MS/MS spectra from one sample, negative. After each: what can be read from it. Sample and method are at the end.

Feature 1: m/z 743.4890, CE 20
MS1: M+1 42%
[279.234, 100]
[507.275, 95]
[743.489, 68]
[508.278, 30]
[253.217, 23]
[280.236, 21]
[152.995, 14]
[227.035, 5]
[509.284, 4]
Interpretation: PG 16:1_18:2, C40H73O10P, [M-H]-; phosphatidylglycerol (or its isomer BMP) by its class-specific fragments. Retention time: 224 s.
Peaks:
- m/z 152.995 C3H6O5P-
- m/z 253.217 C16H29O2-
- m/z 279.234 C18H31O2-
- m/z 507.275 C24H44O9P-
- m/z 743.489 precursor

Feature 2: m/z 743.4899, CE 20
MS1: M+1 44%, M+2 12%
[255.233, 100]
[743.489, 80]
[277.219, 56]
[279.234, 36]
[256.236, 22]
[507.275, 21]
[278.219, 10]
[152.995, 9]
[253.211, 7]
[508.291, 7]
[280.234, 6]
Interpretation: Fragments are those of a phosphatidylglycerol (or its isomer BMP). Mass fits PG 16:0_18:3, C40H73O10P, as [M-H]-. Retention time: 220 s.
Peaks:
- m/z 152.995 C3H6O5P-
- m/z 255.233 C16H31O2-
- m/z 277.219 C18H29O2-
- m/z 279.234 C18H31O2-
- m/z 507.275 C24H44O9P-
- m/z 743.489 precursor

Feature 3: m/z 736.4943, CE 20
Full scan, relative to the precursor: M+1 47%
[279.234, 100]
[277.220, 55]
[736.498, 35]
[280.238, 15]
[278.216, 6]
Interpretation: [M-H]- of PE 18:2_18:3, C41H72NO8P (rule-based lipid annotation). Retention time: 231 s.
Peaks:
- m/z 277.220 C18H29O2-
- m/z 278.216 C17H28NO2-
- m/z 279.234 C18H31O2-
- m/z 736.498 precursor

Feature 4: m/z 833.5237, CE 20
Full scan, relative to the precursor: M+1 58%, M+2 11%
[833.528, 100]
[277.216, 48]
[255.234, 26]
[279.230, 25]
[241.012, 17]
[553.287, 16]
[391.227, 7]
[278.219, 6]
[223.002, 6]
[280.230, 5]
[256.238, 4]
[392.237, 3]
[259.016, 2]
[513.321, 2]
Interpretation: Fragments are those of a phosphatidylinositol. Mass fits PI 16:0_18:2, C43H79O13P, as [M-H]-. Retention time: 225 s.
Peaks:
- m/z 241.012 C6H10O8P-
- m/z 255.234 C16H31O2-
- m/z 259.016 C13H8O4P-
- m/z 277.216 C18H29O2-
- m/z 513.321 C24H50O9P-
- m/z 833.528 precursor

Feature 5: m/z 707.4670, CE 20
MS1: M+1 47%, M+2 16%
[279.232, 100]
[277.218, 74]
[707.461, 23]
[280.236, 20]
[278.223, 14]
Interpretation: Composition C40H68O8P-; not identified further. Likely class: Glycerophospholipids. Confidence 1.00. Retention time: 218 s.
Peaks:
- m/z 277.218 C18H29O2-
- m/z 279.232 C18H31O2-
- m/z 707.461 precursor

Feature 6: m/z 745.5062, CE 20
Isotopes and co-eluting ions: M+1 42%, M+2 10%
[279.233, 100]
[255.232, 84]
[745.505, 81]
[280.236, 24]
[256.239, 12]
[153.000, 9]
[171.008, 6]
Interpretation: Likely formula C40H75O10P ([M-H]-, ion C40H74O10P-). Likely class: Glycerophospholipids. Confidence 0.98. Retention time: 230 s.
Peaks:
- m/z 255.232 C16H31O2-
- m/z 279.233 C18H31O2-
- m/z 745.505 precursor

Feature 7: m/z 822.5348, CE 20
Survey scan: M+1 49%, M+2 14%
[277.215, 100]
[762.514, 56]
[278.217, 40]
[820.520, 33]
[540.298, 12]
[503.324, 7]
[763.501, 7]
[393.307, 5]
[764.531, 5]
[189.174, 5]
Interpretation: Head-group and chain ions give phosphatidylcholine: PC 18:3_18:3, C44H76NO8P, [M+HCOO]-. Double-bond positions are not determined. Retention time: 219 s.
Peaks:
- m/z 277.215 C18H29O2-
- m/z 540.298 C24H47NO10P-
- m/z 763.501 C43H72O9P-

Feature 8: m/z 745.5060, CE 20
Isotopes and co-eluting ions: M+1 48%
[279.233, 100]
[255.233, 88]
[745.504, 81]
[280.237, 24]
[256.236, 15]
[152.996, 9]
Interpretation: [M-H]- of PG 16:0_18:2, C40H75O10P (rule-based lipid annotation). Retention time: 229 s.
Peaks:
- m/z 152.996 C3H6O5P-
- m/z 255.233 C16H31O2-
- m/z 279.233 C18H31O2-
- m/z 745.504 precursor

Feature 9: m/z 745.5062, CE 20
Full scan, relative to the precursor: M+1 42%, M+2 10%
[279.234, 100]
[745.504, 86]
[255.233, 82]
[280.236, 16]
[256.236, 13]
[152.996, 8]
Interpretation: Fragments are those of a phosphatidylglycerol (or its isomer BMP). Mass fits PG 16:0_18:2, C40H75O10P, as [M-H]-. Retention time: 230 s.
Peaks:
- m/z 152.996 C3H6O5P-
- m/z 255.233 C16H31O2-
- m/z 279.234 C18H31O2-
- m/z 745.504 precursor

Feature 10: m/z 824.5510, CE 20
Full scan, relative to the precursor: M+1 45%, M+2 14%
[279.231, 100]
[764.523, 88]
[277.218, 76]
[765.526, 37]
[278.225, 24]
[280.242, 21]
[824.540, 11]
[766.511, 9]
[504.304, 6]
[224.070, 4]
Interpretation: PC 18:2_18:3, C44H78NO8P, [M+HCOO]-; phosphatidylcholine by its class-specific fragments. Retention time: 229 s.
Peaks:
- m/z 277.218 C18H29O2-
- m/z 279.231 C18H31O2-
- m/z 764.523 C43H75NO8P-
- m/z 766.511 C42H73NO9P-
- m/z 824.540 precursor

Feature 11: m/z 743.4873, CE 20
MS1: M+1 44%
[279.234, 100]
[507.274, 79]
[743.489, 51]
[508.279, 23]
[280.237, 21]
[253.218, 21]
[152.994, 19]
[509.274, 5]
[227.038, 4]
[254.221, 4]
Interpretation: Composition C40H72O10P-; not identified further. Likely class: Glycerophospholipids. Confidence 1.00. Retention time: 223 s.
Peaks:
- m/z 253.218 C16H29O2-
- m/z 279.234 C18H31O2-
- m/z 507.274 C24H44O9P-
- m/z 743.489 precursor

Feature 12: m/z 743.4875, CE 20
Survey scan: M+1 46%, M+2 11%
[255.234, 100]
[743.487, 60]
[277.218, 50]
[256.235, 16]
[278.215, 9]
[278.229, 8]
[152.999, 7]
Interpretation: Composition C40H72O10P-; not identified further. Likely class: Glycerophospholipids. Confidence 1.00. Retention time: 219 s.
Peaks:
- m/z 255.234 C16H31O2-
- m/z 277.218 C18H29O2-
- m/z 743.487 precursor

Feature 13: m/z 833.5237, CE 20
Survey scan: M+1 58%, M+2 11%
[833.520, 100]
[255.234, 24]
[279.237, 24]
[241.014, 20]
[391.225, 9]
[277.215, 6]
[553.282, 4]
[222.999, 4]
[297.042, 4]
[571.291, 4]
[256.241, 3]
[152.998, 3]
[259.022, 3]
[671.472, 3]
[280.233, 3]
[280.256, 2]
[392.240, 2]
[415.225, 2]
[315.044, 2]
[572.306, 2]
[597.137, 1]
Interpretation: Level 3: PI 16:0_18:2 | C43H79O13P | [M-H]-. Retention time: 224 s.
Peaks:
- m/z 255.234 C16H31O2-
- m/z 259.022 C6H12O9P-
- m/z 277.215 C18H29O2-
- m/z 297.042 C16H9O6-
- m/z 553.282 C25H46O11P-
- m/z 571.291 C25H48O12P-
- m/z 833.520 precursor

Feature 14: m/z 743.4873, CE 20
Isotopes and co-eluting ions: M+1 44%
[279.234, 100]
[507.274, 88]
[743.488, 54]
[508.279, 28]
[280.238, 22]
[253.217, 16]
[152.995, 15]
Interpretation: Level 3: PG 16:1_18:2 | C40H73O10P | [M-H]-. Retention time: 222 s.
Peaks:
- m/z 152.995 C3H6O5P-
- m/z 253.217 C16H29O2-
- m/z 279.234 C18H31O2-
- m/z 507.274 C24H44O9P-
- m/z 743.488 precursor

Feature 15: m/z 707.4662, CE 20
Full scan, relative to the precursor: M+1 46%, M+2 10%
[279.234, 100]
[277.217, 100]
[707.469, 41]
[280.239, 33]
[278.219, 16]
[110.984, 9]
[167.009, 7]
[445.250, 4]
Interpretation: Composition C40H68O8P-; not identified further. Likely class: Glycerophospholipids. Confidence 1.00. Retention time: 222 s.
Peaks:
- m/z 277.217 C18H29O2-
- m/z 279.234 C18H31O2-
- m/z 445.250 C26H38O4P-
- m/z 707.469 precursor

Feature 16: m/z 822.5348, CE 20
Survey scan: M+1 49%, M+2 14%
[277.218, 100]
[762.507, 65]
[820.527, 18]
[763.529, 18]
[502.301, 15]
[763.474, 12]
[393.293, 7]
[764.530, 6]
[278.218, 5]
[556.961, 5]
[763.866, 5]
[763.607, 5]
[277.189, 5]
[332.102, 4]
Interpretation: PC 18:3_18:3, C44H76NO8P, [M+HCOO]-; phosphatidylcholine by its class-specific fragments. Retention time: 219 s.
Peaks:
- m/z 277.218 C18H29O2-
- m/z 762.507 C43H73NO8P-
- m/z 763.529 C44H76O8P-

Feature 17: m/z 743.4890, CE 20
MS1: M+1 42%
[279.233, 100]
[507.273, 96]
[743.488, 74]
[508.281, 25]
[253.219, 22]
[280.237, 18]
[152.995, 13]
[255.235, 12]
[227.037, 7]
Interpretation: [M-H]- of PG 16:1_18:2, C40H73O10P (rule-based lipid annotation). Retention time: 225 s.
Peaks:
- m/z 152.995 C3H6O5P-
- m/z 227.037 C13H7O4-
- m/z 253.219 C16H29O2-
- m/z 255.235 C16H31O2-
- m/z 279.233 C18H31O2-
- m/z 507.273 C24H44O9P-
- m/z 743.488 precursor

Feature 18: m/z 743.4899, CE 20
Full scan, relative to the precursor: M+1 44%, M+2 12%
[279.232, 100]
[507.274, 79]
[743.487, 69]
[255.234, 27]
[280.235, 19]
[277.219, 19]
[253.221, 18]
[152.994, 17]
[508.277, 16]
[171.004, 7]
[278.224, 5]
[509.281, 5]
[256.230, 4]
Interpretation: phosphatidylglycerol (or its isomer BMP); PG 34:3; C40H73O10P; [M-H]-. Sum composition; the individual chains are not resolved. Retention time: 221 s.
Peaks:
- m/z 255.234 C16H31O2-
- m/z 277.219 C18H29O2-
- m/z 279.232 C18H31O2-
- m/z 507.274 C24H44O9P-
- m/z 743.487 precursor

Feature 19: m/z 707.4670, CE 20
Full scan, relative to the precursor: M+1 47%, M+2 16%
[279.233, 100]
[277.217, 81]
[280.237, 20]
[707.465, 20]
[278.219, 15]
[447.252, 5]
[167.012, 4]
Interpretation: Composition C40H68O8P-; not identified further. Likely class: Glycerophospholipids. Confidence 1.00. Retention time: 219 s.
Peaks:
- m/z 167.012 C4H8O5P-
- m/z 277.217 C18H29O2-
- m/z 279.233 C18H31O2-
- m/z 447.252 C22H40O7P-
- m/z 707.465 precursor

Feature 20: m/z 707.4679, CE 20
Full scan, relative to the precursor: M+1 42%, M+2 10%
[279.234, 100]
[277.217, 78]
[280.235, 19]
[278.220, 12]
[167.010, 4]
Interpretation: Composition C40H68O8P-; not identified further. Likely class: Glycerophospholipids. Confidence 1.00. Retention time: 221 s.
Peaks:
- m/z 277.217 C18H29O2-
- m/z 279.234 C18H31O2-

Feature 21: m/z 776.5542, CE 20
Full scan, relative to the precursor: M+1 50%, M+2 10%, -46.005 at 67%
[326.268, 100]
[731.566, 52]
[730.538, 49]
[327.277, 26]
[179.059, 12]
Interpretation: Composition C41H78NO12-; not identified further. Likely class: Sphingolipids. Confidence 0.93. Retention time: 221 s.
Peaks:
- m/z 326.268 C19H36NO3-

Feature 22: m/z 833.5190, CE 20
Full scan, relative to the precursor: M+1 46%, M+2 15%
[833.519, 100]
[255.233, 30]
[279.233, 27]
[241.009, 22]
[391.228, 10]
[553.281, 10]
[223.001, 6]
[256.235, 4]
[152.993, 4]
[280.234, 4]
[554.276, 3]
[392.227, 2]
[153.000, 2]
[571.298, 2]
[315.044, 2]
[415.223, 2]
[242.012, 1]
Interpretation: Composition C43H78O13P-; not identified further. Likely class: Glycerophospholipids. Confidence 1.00. Retention time: 222 s.
Peaks:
- m/z 223.001 C6H8O7P-
- m/z 255.233 C16H31O2-
- m/z 279.233 C18H31O2-
- m/z 553.281 C25H46O11P-
- m/z 833.519 precursor

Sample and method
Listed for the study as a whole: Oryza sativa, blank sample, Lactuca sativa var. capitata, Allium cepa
MS platform: Waters Xevo G2 Q-Tof
Sample metadata: cultivar: Early income; organism: Lactuca sativa var. capitata; tissue: leaf, stem; growth med: soil (Bonsol II, promix and vermiculite)
Study: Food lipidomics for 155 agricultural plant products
